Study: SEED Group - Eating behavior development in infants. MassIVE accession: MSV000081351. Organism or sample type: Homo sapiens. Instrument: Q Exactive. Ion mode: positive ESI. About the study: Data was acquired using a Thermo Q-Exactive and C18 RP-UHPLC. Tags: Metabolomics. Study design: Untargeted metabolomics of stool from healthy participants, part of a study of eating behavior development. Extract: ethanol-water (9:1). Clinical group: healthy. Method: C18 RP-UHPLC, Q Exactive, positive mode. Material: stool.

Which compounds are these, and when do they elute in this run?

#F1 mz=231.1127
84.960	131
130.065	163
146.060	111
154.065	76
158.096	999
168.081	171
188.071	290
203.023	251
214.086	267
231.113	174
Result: [M+H]+ of C13H14N2O2. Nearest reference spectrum Tetrahydroharman-3-carboxylic acid, CC1NC(C(=O)O)Cc2c1[nH]c1ccccc21; the fit is partial, so an isomer is as likely. Belongs to Alkaloids and derivatives / Harmala alkaloids. RT = 1.7 min.
Peak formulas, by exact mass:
  m/z 130.065 C9H8N+
  m/z 146.060 C9H8NO+
  m/z 154.065 C11H8N+
  m/z 158.096 C11H12N+
  m/z 168.081 C12H10N+
  m/z 188.071 C11H10NO2+
  m/z 214.086 C13H12NO2+
  m/z 231.113 C13H15N2O2+ (precursor)

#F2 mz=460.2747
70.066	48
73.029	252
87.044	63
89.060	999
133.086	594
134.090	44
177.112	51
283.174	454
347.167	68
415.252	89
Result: Likely formula C19H38O11 ([M+NH4]+, ion C19H42NO11+). Class: Carboxylic acids and derivatives. RT = 1.7 min.
Candidates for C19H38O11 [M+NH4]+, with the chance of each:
  0.21 O=COCCOCCOCCOCCOCCOCCOCCOCCOCCO (in silico)
  0.79 something else
Peak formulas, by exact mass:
  m/z 73.029 C3H5O2+
  m/z 87.044 C4H7O2+
  m/z 89.060 C4H9O2+
  m/z 177.112 C8H17O4+
  m/z 283.174 C12H27O7+
  m/z 415.252 C18H39O10+

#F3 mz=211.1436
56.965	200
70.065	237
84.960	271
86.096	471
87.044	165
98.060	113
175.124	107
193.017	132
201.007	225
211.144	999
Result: The ion is C11H19N2O2+. RT = 0.9 min.
Candidates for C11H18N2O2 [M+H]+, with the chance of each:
  0.22 Cyclo(proline-leucine), CC(C)CC1NC(=O)C2CCCN2C1=O
  0.78 something else
Peak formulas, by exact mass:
  m/z 70.065 C4H8N+
  m/z 86.096 C5H12N+
  m/z 87.044 C4H7O2+
  m/z 98.060 C5H8NO+
  m/z 175.124 C11H15N2+
  m/z 211.144 C11H19N2O2+ (precursor)

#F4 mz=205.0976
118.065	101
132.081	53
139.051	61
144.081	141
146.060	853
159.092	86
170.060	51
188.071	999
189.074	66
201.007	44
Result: Tryptophan, C11H12N2O2, [M+H]+, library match (level 2). SMILES O=C(O)C(N)Cc1c[nH]c2ccccc12 Alternative with the same formula: O=C(O)CNCc1c[nH]c2ccccc12. Class: Indoles and derivatives. RT = 0.7 min.
Peak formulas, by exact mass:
  m/z 118.065 C8H8N+
  m/z 132.081 C9H10N+
  m/z 144.081 C10H10N+
  m/z 146.060 C9H8NO+
  m/z 159.092 C10H11N2+
  m/z 170.060 C11H8NO+
  m/z 188.071 C11H10NO2+

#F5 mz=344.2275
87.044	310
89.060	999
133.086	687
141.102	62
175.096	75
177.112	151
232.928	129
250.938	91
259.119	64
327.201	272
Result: heptaethylene glycol, OCCOCCOCCOCCOCCOCCOCCO; C14H30O8, [M+NH4]+. No standard was run. Class: Organooxygen compounds. RT = 0.9 min.
Candidates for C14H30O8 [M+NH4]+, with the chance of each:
  0.91 heptaethylene glycol, OCCOCCOCCOCCOCCOCCOCCO
  0.09 something else
Peak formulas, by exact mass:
  m/z 87.044 C4H7O2+
  m/z 89.060 C4H9O2+ (piece *CCOCCO)
  m/z 175.096 C8H15O4+
  m/z 177.112 C8H17O4+ (piece *CCOCCOCCOCCO)
  m/z 327.201 C14H31O8+

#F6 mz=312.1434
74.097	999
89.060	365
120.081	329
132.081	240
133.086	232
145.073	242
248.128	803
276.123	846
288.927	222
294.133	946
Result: Tentative composition C15H22NO6+. RT = 0.8 min.
Peak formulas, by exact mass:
  m/z 74.097 C4H12N+
  m/z 89.060 C4H9O2+
  m/z 120.081 C8H10N+
  m/z 132.081 C9H10N+
  m/z 248.128 C14H18NO3+
  m/z 276.123 C15H18NO4+
  m/z 294.133 C15H20NO5+

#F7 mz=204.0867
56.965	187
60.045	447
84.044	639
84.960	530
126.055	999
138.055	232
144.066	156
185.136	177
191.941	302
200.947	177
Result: The ion is C8H14NO5+. RT = 1.6 min.
Peak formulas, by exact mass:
  m/z 60.045 C2H6NO+
  m/z 84.044 C4H6NO+
  m/z 126.055 C6H8NO2+
  m/z 138.055 C7H8NO2+
  m/z 144.066 C6H10NO3+

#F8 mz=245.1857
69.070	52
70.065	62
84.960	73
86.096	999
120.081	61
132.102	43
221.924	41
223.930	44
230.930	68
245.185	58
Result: Likely formula C12H24N2O3 ([M+H]+, ion C12H25N2O3+). Class: Carboxylic acids and derivatives. RT = 1.7 min.
Candidates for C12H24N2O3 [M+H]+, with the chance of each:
  0.10 Leucylleucine, CC(C)CC(N)C(=O)NC(CC(C)C)C(=O)O
  0.08 H-Leu-Ile-OH, CCC(C)C(NC(=O)C(N)CC(C)C)C(=O)O
  0.03 H-Ile-Leu-OH, CCC(C)C(N)C(=O)NC(CC(C)C)C(=O)O
  0.79 something else
Peak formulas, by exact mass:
  m/z 69.070 C5H9+
  m/z 70.065 C4H8N+
  m/z 86.096 C5H12N+
  m/z 120.081 C8H10N+
  m/z 132.102 C6H14NO2+
  m/z 245.185 C12H25N2O3+ (precursor)

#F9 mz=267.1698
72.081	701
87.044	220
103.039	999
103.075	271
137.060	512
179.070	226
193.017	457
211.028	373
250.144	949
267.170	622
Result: Likely formula C14H22N2O3 ([M+H]+, ion C14H23N2O3+). Class: Phenols. RT = 0.9 min.
Candidates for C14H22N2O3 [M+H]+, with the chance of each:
  0.46 COc1cc(CCC(=O)NCCCCN)ccc1O
  0.04 COc1ccc(CCC(=O)NCCCCN)cc1O (in silico)
  0.50 something else
Peak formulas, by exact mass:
  m/z 72.081 C4H10N+
  m/z 87.044 C4H7O2+
  m/z 103.039 C4H7O3+
  m/z 103.075 C5H11O2+
  m/z 137.060 C8H9O2+
  m/z 179.070 C10H11O3+
  m/z 250.144 C14H20NO3+
  m/z 267.170 C14H23N2O3+ (precursor)
